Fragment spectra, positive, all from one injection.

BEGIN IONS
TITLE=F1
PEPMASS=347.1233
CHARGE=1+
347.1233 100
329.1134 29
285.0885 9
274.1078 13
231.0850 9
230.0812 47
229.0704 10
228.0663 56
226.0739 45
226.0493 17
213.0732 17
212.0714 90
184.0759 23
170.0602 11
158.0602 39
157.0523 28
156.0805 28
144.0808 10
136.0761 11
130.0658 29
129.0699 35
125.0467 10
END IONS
Likely formula C17H18N2O6 ([M+H]+, ion C17H19N2O6+). Eluted at 5.0 min.
Assigned peaks: 125.0467 C6H7NO2+• | 129.0699 C10H9+ | 130.0658 C9H8N+ | 136.0761 C8H10NO+ | 144.0808 C10H10N+ | 156.0805 C11H10N+ | 157.0523 C10H7NO+• | 158.0602 C10H8NO+ | 170.0602 C11H8NO+ | 184.0759 C12H10NO+ | 212.0714 C13H10NO2+ | 226.0493 C13H8NO3+ | 226.0739 C13H10N2O2+• | 228.0663 C13H10NO3+ | 230.0812 C13H12NO3+ | 274.1078 C15H16NO4+ | 329.1134 C17H17N2O5+ | 347.1233 C17H19N2O6+ precursor

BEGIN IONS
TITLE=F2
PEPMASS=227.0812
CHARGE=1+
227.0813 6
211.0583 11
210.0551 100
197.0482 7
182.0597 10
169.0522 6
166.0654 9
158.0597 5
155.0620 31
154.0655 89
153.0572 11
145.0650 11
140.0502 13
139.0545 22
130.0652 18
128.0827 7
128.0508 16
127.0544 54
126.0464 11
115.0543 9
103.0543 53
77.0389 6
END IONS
The ion is C13H11N2O2+. Eluted at 4.5 min.
Assigned peaks: 77.0389 C6H5+ | 103.0543 C8H7+ | 115.0543 C9H7+ | 126.0464 C10H6+• | 127.0544 C10H7+ | 130.0652 C9H8N+ | 139.0545 C11H7+ | 140.0502 C10H6N+ | 145.0650 C10H9O+ | 153.0572 C11H7N+• | 154.0655 C11H8N+ | 158.0597 C10H8NO+ | 166.0654 C12H8N+ | 182.0597 C12H8NO+ | 210.0551 C13H8NO2+ | 227.0813 C13H11N2O2+ precursor

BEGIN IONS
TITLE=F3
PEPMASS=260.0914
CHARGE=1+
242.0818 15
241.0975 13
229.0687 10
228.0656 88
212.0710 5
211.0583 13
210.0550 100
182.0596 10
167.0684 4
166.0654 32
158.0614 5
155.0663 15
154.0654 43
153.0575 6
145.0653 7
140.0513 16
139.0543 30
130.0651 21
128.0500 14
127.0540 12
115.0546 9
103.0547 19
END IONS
Likely formula C14H13NO4 ([M+H]+, ion C14H14NO4+). Eluted at 4.8 min.
Assigned peaks: 103.0547 C8H7+ | 115.0546 C9H7+ | 127.0540 C10H7+ | 128.0500 C9H6N+ | 130.0651 C9H8N+ | 139.0543 C11H7+ | 145.0653 C10H9O+ | 154.0654 C11H8N+ | 166.0654 C12H8N+ | 182.0596 C12H8NO+ | 210.0550 C13H8NO2+ | 212.0710 C13H10NO2+ | 228.0656 C13H10NO3+ | 242.0818 C14H12NO3+

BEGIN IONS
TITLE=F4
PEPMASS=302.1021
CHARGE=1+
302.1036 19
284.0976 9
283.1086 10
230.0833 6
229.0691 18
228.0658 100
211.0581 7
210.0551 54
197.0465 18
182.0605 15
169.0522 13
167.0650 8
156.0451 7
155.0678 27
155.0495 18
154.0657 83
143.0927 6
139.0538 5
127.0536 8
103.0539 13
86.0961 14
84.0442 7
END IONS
The ion is C16H16NO5+. Eluted at 4.3 min.
Assigned peaks: 84.0442 C4H6NO+ | 103.0539 C8H7+ | 127.0536 C10H7+ | 139.0538 C11H7+ | 154.0657 C11H8N+ | 155.0495 C11H7O+ | 156.0451 C10H6NO+ | 169.0522 C11H7NO+• | 182.0605 C12H8NO+ | 197.0465 C12H7NO2+• | 210.0551 C13H8NO2+ | 228.0658 C13H10NO3+ | 302.1036 C16H16NO5+ precursor

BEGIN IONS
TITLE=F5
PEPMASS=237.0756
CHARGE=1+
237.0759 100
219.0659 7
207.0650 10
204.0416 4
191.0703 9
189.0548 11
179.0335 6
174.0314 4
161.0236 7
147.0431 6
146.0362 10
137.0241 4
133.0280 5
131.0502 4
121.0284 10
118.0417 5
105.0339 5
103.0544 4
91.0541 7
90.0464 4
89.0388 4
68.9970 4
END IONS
Likely formula C12H12O5 ([M+H]+, ion C12H13O5+). Eluted at 4.9 min.
Assigned peaks: 68.9970 C3HO2+ | 89.0388 C7H5+ | 90.0464 C7H6+• | 91.0541 C7H7+ | 103.0544 C8H7+ | 105.0339 C7H5O+ | 118.0417 C8H6O+• | 121.0284 C7H5O2+ | 131.0502 C9H7O+ | 133.0280 C8H5O2+ | 137.0241 C7H5O3+ | 146.0362 C9H6O2+• | 161.0236 C9H5O3+ | 174.0314 C10H6O3+• | 179.0335 C9H7O4+ | 189.0548 C11H9O3+ | 191.0703 C11H11O3+ | 204.0416 C11H8O4+• | 207.0650 C11H11O4+ | 219.0659 C12H11O4+ | 237.0759 C12H13O5+ precursor

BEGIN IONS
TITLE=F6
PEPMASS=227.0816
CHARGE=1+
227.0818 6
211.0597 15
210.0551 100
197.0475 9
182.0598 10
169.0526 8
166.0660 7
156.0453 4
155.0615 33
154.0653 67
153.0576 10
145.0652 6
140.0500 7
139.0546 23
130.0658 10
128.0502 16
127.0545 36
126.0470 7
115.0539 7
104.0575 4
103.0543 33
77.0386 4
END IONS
The ion is C13H11N2O2+. Eluted at 4.6 min.
Assigned peaks: 77.0386 C6H5+ | 103.0543 C8H7+ | 115.0539 C9H7+ | 127.0545 C10H7+ | 128.0502 C9H6N+ | 130.0658 C9H8N+ | 139.0546 C11H7+ | 140.0500 C10H6N+ | 145.0652 C10H9O+ | 154.0653 C11H8N+ | 156.0453 C10H6NO+ | 166.0660 C12H8N+ | 182.0598 C12H8NO+ | 210.0551 C13H8NO2+ | 227.0818 C13H11N2O2+ precursor

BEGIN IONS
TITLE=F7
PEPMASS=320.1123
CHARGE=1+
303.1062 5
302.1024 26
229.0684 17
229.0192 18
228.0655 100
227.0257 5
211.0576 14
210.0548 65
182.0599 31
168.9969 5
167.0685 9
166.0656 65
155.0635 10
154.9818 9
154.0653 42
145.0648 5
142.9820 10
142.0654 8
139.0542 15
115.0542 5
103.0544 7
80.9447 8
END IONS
Likely formula C16H17NO6 ([M+H]+, ion C16H18NO6+). Eluted at 4.2 min.
Assigned peaks: 103.0544 C8H7+ | 115.0542 C9H7+ | 139.0542 C11H7+ | 142.0654 C10H8N+ | 145.0648 C10H9O+ | 154.0653 C11H8N+ | 166.0656 C12H8N+ | 182.0599 C12H8NO+ | 210.0548 C13H8NO2+ | 228.0655 C13H10NO3+ | 302.1024 C16H16NO5+

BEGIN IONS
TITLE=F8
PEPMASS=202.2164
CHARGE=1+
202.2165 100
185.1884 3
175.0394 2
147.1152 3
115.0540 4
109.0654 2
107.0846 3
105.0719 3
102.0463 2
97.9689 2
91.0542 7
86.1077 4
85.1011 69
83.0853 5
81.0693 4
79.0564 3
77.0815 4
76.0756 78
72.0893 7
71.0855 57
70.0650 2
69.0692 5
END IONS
Likely formula C12H27NO ([M+H]+, ion C12H28NO+). Eluted at 4.7 min.
Assigned peaks: 69.0692 C5H9+ | 71.0855 C5H11+ | 76.0756 C3H10NO+ | 81.0693 C6H9+ | 83.0853 C6H11+ | 85.1011 C6H13+ | 202.2165 C12H28NO+ precursor

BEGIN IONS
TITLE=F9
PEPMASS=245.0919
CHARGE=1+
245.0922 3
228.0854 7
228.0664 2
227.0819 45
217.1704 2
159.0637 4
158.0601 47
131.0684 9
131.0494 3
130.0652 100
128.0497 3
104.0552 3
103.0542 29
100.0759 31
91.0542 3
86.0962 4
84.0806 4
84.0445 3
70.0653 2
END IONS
Likely formula C13H12N2O3 ([M+H]+, ion C13H13N2O3+). Eluted at 4.4 min.
Assigned peaks: 103.0542 C8H7+ | 130.0652 C9H8N+ | 158.0601 C10H8NO+ | 227.0819 C13H11N2O2+ | 245.0922 C13H13N2O3+ precursor

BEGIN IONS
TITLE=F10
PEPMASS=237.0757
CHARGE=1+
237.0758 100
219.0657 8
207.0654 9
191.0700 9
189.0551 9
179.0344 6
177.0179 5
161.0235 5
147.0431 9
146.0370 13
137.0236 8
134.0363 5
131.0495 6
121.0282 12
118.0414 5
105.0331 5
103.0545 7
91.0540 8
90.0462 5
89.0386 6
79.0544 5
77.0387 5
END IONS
Likely formula C12H12O5 ([M+H]+, ion C12H13O5+). Eluted at 5.0 min.
Assigned peaks: 77.0387 C6H5+ | 79.0544 C6H7+ | 89.0386 C7H5+ | 90.0462 C7H6+• | 91.0540 C7H7+ | 103.0545 C8H7+ | 105.0331 C7H5O+ | 118.0414 C8H6O+• | 121.0282 C7H5O2+ | 131.0495 C9H7O+ | 134.0363 C8H6O2+• | 137.0236 C7H5O3+ | 146.0370 C9H6O2+• | 161.0235 C9H5O3+ | 177.0179 C9H5O4+ | 179.0344 C9H7O4+ | 189.0551 C11H9O3+ | 191.0700 C11H11O3+ | 207.0654 C11H11O4+ | 219.0657 C12H11O4+ | 237.0758 C12H13O5+ precursor

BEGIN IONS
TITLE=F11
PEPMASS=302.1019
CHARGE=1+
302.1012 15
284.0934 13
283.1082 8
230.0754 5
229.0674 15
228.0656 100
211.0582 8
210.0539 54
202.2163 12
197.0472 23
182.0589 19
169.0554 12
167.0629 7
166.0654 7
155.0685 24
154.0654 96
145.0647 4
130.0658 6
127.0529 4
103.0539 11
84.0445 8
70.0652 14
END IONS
The ion is C16H16NO5+. This ion alone may not settle the call. Eluted at 4.3 min.
Assigned peaks: 70.0652 C4H8N+ | 84.0445 C4H6NO+ | 103.0539 C8H7+ | 130.0658 C9H8N+ | 145.0647 C10H9O+ | 154.0654 C11H8N+ | 166.0654 C12H8N+ | 197.0472 C12H7NO2+• | 228.0656 C13H10NO3+ | 302.1012 C16H16NO5+ precursor

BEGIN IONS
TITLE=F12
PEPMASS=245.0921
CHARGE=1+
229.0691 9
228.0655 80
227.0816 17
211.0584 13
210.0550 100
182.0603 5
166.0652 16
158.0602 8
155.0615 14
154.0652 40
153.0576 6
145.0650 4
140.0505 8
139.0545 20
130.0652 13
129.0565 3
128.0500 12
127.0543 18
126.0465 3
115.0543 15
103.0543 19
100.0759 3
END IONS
The ion is C13H13N2O3+. Eluted at 4.6 min.
Assigned peaks: 103.0543 C8H7+ | 115.0543 C9H7+ | 127.0543 C10H7+ | 128.0500 C9H6N+ | 130.0652 C9H8N+ | 139.0545 C11H7+ | 140.0505 C10H6N+ | 154.0652 C11H8N+ | 155.0615 C10H7N2+ | 158.0602 C10H8NO+ | 166.0652 C12H8N+ | 182.0603 C12H8NO+ | 210.0550 C13H8NO2+ | 227.0816 C13H11N2O2+ | 228.0655 C13H10NO3+

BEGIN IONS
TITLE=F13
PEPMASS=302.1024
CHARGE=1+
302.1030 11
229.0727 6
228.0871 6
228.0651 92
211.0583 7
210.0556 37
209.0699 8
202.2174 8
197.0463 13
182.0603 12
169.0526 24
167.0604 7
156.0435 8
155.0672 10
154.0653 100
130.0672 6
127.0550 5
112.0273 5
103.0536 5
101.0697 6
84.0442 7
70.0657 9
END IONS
The ion is C16H16NO5+. Co-elutes with F7, which gives this ion as a fragment: possibly formed in the source. Eluted at 4.2 min.
Assigned peaks: 70.0657 C4H8N+ | 84.0442 C4H6NO+ | 103.0536 C8H7+ | 127.0550 C10H7+ | 154.0653 C11H8N+ | 169.0526 C11H7NO+• | 182.0603 C12H8NO+ | 197.0463 C12H7NO2+• | 210.0556 C13H8NO2+ | 228.0651 C13H10NO3+ | 302.1030 C16H16NO5+ precursor

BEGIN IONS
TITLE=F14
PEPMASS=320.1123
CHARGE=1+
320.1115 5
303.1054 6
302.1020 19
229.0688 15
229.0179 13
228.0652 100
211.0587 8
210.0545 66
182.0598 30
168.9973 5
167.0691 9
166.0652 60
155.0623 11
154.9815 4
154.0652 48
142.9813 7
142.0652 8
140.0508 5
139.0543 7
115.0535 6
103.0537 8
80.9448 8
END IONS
Likely formula C16H17NO6 ([M+H]+, ion C16H18NO6+). Eluted at 4.2 min.
Assigned peaks: 103.0537 C8H7+ | 115.0535 C9H7+ | 139.0543 C11H7+ | 142.0652 C10H8N+ | 154.0652 C11H8N+ | 166.0652 C12H8N+ | 182.0598 C12H8NO+ | 210.0545 C13H8NO2+ | 228.0652 C13H10NO3+ | 302.1020 C16H16NO5+ | 320.1115 C16H18NO6+ precursor

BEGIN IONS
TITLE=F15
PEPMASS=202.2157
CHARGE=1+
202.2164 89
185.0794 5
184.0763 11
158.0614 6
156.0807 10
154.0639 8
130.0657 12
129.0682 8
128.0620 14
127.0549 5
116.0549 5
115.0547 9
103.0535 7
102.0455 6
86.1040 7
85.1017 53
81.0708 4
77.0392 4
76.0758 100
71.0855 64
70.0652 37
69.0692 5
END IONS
Likely formula C12H27NO ([M+H]+, ion C12H28NO+). Eluted at 4.2 min.
Assigned peaks: 69.0692 C5H9+ | 70.0652 C4H8N+ | 71.0855 C5H11+ | 76.0758 C3H10NO+ | 81.0708 C6H9+ | 85.1017 C6H13+ | 202.2164 C12H28NO+ precursor

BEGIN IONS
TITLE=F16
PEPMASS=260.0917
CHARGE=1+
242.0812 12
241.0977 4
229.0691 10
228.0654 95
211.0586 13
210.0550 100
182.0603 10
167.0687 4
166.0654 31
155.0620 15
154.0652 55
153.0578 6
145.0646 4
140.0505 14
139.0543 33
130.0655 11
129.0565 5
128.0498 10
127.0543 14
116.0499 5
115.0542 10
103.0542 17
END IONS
Likely formula C14H13NO4 ([M+H]+, ion C14H14NO4+). Eluted at 4.8 min.
Assigned peaks: 103.0542 C8H7+ | 115.0542 C9H7+ | 116.0499 C8H6N+ | 127.0543 C10H7+ | 128.0498 C9H6N+ | 130.0655 C9H8N+ | 139.0543 C11H7+ | 140.0505 C10H6N+ | 145.0646 C10H9O+ | 154.0652 C11H8N+ | 166.0654 C12H8N+ | 182.0603 C12H8NO+ | 210.0550 C13H8NO2+ | 228.0654 C13H10NO3+ | 242.0812 C14H12NO3+

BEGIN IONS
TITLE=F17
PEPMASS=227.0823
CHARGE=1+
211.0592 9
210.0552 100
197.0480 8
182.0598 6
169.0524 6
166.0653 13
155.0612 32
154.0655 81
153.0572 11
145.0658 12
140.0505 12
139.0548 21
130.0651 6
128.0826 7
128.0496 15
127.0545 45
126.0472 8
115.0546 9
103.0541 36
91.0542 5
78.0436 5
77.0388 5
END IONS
Likely formula C13H10N2O2 ([M+H]+, ion C13H11N2O2+). Eluted at 4.7 min.
Assigned peaks: 77.0388 C6H5+ | 91.0542 C7H7+ | 103.0541 C8H7+ | 115.0546 C9H7+ | 127.0545 C10H7+ | 128.0496 C9H6N+ | 130.0651 C9H8N+ | 139.0548 C11H7+ | 140.0505 C10H6N+ | 145.0658 C10H9O+ | 153.0572 C11H7N+• | 154.0655 C11H8N+ | 155.0612 C10H7N2+ | 166.0653 C12H8N+ | 182.0598 C12H8NO+ | 210.0552 C13H8NO2+

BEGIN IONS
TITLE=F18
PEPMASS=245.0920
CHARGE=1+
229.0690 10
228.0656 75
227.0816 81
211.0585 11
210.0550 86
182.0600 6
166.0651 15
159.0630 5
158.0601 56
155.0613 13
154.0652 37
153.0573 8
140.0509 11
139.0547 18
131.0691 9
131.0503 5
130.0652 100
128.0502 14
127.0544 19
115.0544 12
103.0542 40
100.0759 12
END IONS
The ion is C13H13N2O3+. Eluted at 4.5 min.
Assigned peaks: 103.0542 C8H7+ | 115.0544 C9H7+ | 127.0544 C10H7+ | 128.0502 C9H6N+ | 130.0652 C9H8N+ | 139.0547 C11H7+ | 154.0652 C11H8N+ | 155.0613 C10H7N2+ | 158.0601 C10H8NO+ | 166.0651 C12H8N+ | 182.0600 C12H8NO+ | 210.0550 C13H8NO2+ | 227.0816 C13H11N2O2+ | 228.0656 C13H10NO3+

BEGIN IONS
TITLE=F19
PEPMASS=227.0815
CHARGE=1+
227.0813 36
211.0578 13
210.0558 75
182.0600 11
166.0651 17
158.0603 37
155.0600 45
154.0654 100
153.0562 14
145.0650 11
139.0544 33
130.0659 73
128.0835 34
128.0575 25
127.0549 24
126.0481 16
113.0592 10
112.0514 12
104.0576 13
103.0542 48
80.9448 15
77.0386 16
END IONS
The ion is C13H11N2O2+. Eluted at 4.5 min.
Assigned peaks: 77.0386 C6H5+ | 103.0542 C8H7+ | 127.0549 C10H7+ | 130.0659 C9H8N+ | 139.0544 C11H7+ | 145.0650 C10H9O+ | 154.0654 C11H8N+ | 155.0600 C10H7N2+ | 158.0603 C10H8NO+ | 166.0651 C12H8N+ | 182.0600 C12H8NO+ | 210.0558 C13H8NO2+ | 227.0813 C13H11N2O2+ precursor

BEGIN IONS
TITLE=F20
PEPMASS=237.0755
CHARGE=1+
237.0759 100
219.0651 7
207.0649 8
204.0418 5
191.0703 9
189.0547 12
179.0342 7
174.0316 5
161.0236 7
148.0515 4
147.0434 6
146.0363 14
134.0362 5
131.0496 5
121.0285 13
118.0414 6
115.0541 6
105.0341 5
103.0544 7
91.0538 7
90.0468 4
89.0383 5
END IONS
Likely formula C12H12O5 ([M+H]+, ion C12H13O5+). Eluted at 4.9 min.
Assigned peaks: 89.0383 C7H5+ | 90.0468 C7H6+• | 91.0538 C7H7+ | 103.0544 C8H7+ | 105.0341 C7H5O+ | 115.0541 C9H7+ | 118.0414 C8H6O+• | 121.0285 C7H5O2+ | 131.0496 C9H7O+ | 134.0362 C8H6O2+• | 146.0363 C9H6O2+• | 147.0434 C9H7O2+ | 148.0515 C9H8O2+• | 161.0236 C9H5O3+ | 174.0316 C10H6O3+• | 179.0342 C9H7O4+ | 189.0547 C11H9O3+ | 191.0703 C11H11O3+ | 204.0418 C11H8O4+• | 207.0649 C11H11O4+ | 219.0651 C12H11O4+ | 237.0759 C12H13O5+ precursor

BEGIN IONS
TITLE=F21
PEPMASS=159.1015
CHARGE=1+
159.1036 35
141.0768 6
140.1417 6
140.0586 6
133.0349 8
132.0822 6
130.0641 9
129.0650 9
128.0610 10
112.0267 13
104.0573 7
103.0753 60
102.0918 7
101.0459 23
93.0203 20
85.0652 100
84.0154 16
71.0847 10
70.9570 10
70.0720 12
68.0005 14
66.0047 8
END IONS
The ion is C8H15O3+. Eluted at 4.9 min.
Assigned peaks: 71.0847 C5H11+ | 85.0652 C5H9O+ | 103.0753 C5H11O2+

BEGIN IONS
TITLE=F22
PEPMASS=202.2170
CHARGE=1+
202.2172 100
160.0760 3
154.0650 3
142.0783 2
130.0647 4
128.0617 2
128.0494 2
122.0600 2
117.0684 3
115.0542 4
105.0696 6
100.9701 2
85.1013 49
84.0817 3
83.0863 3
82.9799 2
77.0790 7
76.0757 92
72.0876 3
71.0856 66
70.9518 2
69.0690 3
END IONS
Likely formula C12H27NO ([M+H]+, ion C12H28NO+). Eluted at 4.7 min.
Assigned peaks: 71.0856 C5H11+ | 76.0757 C3H10NO+ | 85.1013 C6H13+ | 202.2172 C12H28NO+ precursor

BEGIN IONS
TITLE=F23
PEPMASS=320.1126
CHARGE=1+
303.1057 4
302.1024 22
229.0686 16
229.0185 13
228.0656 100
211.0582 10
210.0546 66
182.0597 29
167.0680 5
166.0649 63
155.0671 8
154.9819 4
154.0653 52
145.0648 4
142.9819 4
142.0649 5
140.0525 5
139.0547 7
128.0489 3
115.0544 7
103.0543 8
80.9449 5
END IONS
Likely formula C16H17NO6 ([M+H]+, ion C16H18NO6+). Eluted at 4.2 min.
Assigned peaks: 103.0543 C8H7+ | 115.0544 C9H7+ | 139.0547 C11H7+ | 142.0649 C10H8N+ | 154.0653 C11H8N+ | 166.0649 C12H8N+ | 182.0597 C12H8NO+ | 210.0546 C13H8NO2+ | 228.0656 C13H10NO3+ | 302.1024 C16H16NO5+

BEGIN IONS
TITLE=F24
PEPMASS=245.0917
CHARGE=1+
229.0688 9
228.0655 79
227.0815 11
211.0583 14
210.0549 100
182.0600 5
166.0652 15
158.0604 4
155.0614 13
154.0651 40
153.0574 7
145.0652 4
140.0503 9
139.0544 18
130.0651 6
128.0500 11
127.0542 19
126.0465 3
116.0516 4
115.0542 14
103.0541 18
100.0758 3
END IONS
The ion is C13H13N2O3+. Eluted at 4.6 min.
Assigned peaks: 103.0541 C8H7+ | 115.0542 C9H7+ | 127.0542 C10H7+ | 128.0500 C9H6N+ | 130.0651 C9H8N+ | 139.0544 C11H7+ | 140.0503 C10H6N+ | 145.0652 C10H9O+ | 154.0651 C11H8N+ | 155.0614 C10H7N2+ | 166.0652 C12H8N+ | 182.0600 C12H8NO+ | 210.0549 C13H8NO2+ | 227.0815 C13H11N2O2+ | 228.0655 C13H10NO3+

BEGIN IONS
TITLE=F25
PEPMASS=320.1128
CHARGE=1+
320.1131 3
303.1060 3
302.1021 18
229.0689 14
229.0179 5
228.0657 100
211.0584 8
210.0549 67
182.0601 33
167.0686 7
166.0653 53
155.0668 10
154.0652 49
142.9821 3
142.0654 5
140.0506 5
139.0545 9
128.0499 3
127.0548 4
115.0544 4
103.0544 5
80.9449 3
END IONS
Likely formula C16H17NO6 ([M+H]+, ion C16H18NO6+). Eluted at 4.3 min.
Assigned peaks: 103.0544 C8H7+ | 139.0545 C11H7+ | 142.0654 C10H8N+ | 154.0652 C11H8N+ | 166.0653 C12H8N+ | 182.0601 C12H8NO+ | 210.0549 C13H8NO2+ | 228.0657 C13H10NO3+ | 302.1021 C16H16NO5+ | 320.1131 C16H18NO6+ precursor

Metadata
Organism or sample type: Talaromyces amestolkiae
Mass spectrometer: impact II
Preparation in this study: Fungal extracts analyzed on a Bruker Impact II QTOF mass spectrometer.
Material: fungal extract
Data set: Set of Amazonian fungal strains part 3
